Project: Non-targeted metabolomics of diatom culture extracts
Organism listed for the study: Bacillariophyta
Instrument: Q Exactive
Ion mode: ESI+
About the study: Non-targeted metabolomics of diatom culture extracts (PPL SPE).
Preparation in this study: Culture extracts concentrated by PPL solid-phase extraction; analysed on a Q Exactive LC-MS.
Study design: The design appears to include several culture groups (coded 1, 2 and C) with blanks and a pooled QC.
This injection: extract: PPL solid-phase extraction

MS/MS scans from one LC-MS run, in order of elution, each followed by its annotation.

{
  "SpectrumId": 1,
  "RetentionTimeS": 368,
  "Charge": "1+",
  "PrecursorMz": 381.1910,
  "peak_list": [[381.1899, 185, "precursor"], [208.1457, 999, "C13H20O2+•"], [207.1379, 302, "C13H19O2+"], [190.1351, 642, "C13H18O+•"], [189.1273, 388, "C13H17O+"], [175.1117, 242, "C12H15O+"], [163.1116, 355, "C11H15O+"], [161.1324, 290, "C12H17+"], [151.0753, 386, "C9H11O2+"], [123.0806, 244]]
}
C20H29O7+; most likely C20H28O7 as [M+H]+. No structure assigned.

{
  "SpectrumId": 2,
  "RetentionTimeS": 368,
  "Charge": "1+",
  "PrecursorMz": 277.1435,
  "peak_list": [[277.1435, 85, "precursor"], [259.1326, 55, "C16H19O3+ (loss of H2O)"], [217.1221, 73, "C14H17O2+ (loss of C2H4O2)"], [165.0908, 41, "C10H13O2+"], [163.1116, 999, "C11H15O+"], [139.0389, 37], [135.0804, 57], [123.0805, 60], [121.0649, 288, "C8H9O+"], [115.0392, 209, "C5H7O3+"]]
}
The ion is C16H21O4+.

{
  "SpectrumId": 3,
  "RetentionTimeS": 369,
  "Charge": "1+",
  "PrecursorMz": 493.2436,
  "peak_list": [[267.1590, 266, "C15H23O4+"], [208.1459, 999, "C13H20O2+•"], [207.1380, 431, "C13H19O2+"], [190.1353, 520, "C13H18O+•"], [189.1275, 252, "C13H17O+"], [163.1118, 291, "C11H15O+"], [151.0755, 398, "C9H11O2+"], [125.0599, 178, "C7H9O2+"], [123.0807, 183], [95.0496, 214, "C6H7O+"]]
}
The ion is C26H37O9+.

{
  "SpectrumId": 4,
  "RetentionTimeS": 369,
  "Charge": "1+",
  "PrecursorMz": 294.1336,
  "peak_list": [[294.1351, 36, "precursor"], [276.1252, 37], [262.1073, 92, "C14H16NO4+ (loss of CH4O)"], [248.1281, 193, "C14H18NO3+ (loss of CH2O2)"], [216.1018, 101, "C13H14NO2+ (loss of C2H6O3)"], [180.1019, 194, "C10H14NO2+"], [134.0965, 999, "C9H12N+"], [117.0701, 44, "C9H9+"], [115.0393, 859, "C5H7O3+"], [87.0446, 124, "C4H7O2+"]]
}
C15H20NO5+; most likely C15H19NO5 as [M+H]+. No structure assigned. Likely class: Carboxylic acids and derivatives.

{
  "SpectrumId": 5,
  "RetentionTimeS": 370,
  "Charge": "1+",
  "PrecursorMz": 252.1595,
  "peak_list": [[235.1326, 999, "C14H19O3+ (loss of NH3)"], [217.1221, 51, "C14H17O2+ (loss of H2O + NH3)"], [189.1272, 133, "C13H17O+ (loss of CH5NO2)"], [175.1116, 69, "C12H15O+ (loss of C2H7NO2)"], [164.0703, 32], [161.0596, 39], [146.1044, 37], [139.1116, 31], [138.1038, 408], [123.0805, 240]]
}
The ion is C14H22NO3+.

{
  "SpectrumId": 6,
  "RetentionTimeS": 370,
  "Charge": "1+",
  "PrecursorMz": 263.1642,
  "peak_list": [[263.1639, 999, "precursor"], [245.1535, 495, "C16H21O2+ (loss of H2O)"], [199.1482, 225, "C15H19+ (loss of CH2O2 + H2O)"], [175.1120, 211, "C12H15O+ (loss of C4H8O2)"], [161.0961, 326, "C11H13O+"], [158.1091, 399, "C12H14+•"], [157.1012, 301, "C12H13+"], [143.0856, 235, "C11H11+"], [133.1013, 222], [119.0858, 208, "C9H11+"]]
}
The ion is C16H23O3+.

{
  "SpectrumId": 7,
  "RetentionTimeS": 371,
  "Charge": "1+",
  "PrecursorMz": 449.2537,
  "peak_list": [[449.2560, 283, "precursor"], [247.1691, 490, "C16H23O2+"], [185.0809, 118, "C9H13O4+"], [167.0702, 677, "C9H11O3+"], [165.1274, 670, "C11H17O+"], [125.0598, 999, "C7H9O2+"], [109.1014, 122, "C8H13+"], [109.0651, 129, "C7H9O+"], [109.0287, 210, "C6H5O2+"], [95.0496, 197, "C6H7O+"]]
}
The ion is C25H37O7+.

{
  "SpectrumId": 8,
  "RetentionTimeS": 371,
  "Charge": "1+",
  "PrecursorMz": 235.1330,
  "peak_list": [[235.1328, 640, "precursor"], [217.1223, 169, "C14H17O2+ (loss of H2O)"], [189.1274, 348, "C13H17O+ (loss of CH2O2)"], [175.1117, 257, "C12H15O+ (loss of C2H4O2)"], [161.0597, 133, "C10H9O2+ (loss of C4H10O)"], [151.0754, 82, "C9H11O2+ (loss of C5H8O)"], [138.1040, 939], [137.0962, 75, "C9H13O+ (loss of C5H6O2)"], [133.0649, 97, "C9H9O+"], [123.0807, 999]]
}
The ion is C14H19O3+.

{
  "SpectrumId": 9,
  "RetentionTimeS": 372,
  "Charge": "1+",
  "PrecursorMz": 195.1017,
  "peak_list": [[195.1019, 801, "precursor"], [177.0909, 337, "C11H13O2+ (loss of H2O)"], [153.0909, 239, "C9H13O2+ (loss of C2H2O)"], [149.0961, 943], [135.0804, 999], [131.0856, 336, "C10H11+ (loss of CH2O2 + H2O)"], [121.1013, 327], [107.0858, 739, "C8H11+ (loss of C3H4O3)"], [99.0444, 441, "C5H7O2+ (loss of C6H8O)"], [93.0703, 272, "C7H9+"]]
}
The ion is C11H15O3+.

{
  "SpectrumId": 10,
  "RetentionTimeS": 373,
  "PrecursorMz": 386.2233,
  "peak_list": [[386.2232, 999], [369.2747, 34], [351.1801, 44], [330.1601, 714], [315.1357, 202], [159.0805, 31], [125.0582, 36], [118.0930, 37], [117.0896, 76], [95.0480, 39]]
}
Not annotated.

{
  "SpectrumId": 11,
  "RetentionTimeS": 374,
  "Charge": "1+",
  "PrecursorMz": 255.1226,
  "peak_list": [[237.1118, 365, "C13H17O4+ (loss of H2O)"], [219.1015, 155, "C13H15O3+ (loss of 2 H2O)"], [195.1013, 999, "C11H15O3+ (loss of C2H4O2)"], [181.1220, 377, "C11H17O2+ (loss of C2H2O3)"], [177.0908, 183, "C11H13O2+ (loss of C2H6O3)"], [135.0803, 175], [111.0442, 154, "C6H7O2+"], [109.0650, 597, "C7H9O+"], [107.0857, 193, "C8H11+"], [83.0496, 516, "C5H7O+"]]
}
C13H19O5+; most likely C13H18O5 as [M+H]+. No structure assigned.

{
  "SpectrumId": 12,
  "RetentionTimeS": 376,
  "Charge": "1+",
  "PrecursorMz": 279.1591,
  "peak_list": [[261.1473, 504], [243.1376, 308, "C16H19O2+ (loss of 2 H2O)"], [215.1428, 343, "C15H19O+ (loss of CH2O2 + H2O)"], [201.1272, 320, "C14H17O+ (loss of C2H6O3)"], [177.0909, 904, "C11H13O2+"], [161.0959, 317, "C11H13O+"], [159.0803, 494], [135.0804, 999], [133.1011, 278], [107.0858, 641, "C8H11+"]]
}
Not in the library, but it fragments like Rupestonic acid (C=C(C(=O)O)C1CCC(C)C2CC(=O)C(C)=C2C1) offset by +30.0106 = +CH2O. 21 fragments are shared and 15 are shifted. Likely C16H22O4, observed as [M+H]+. The formula is firmer than the structure.
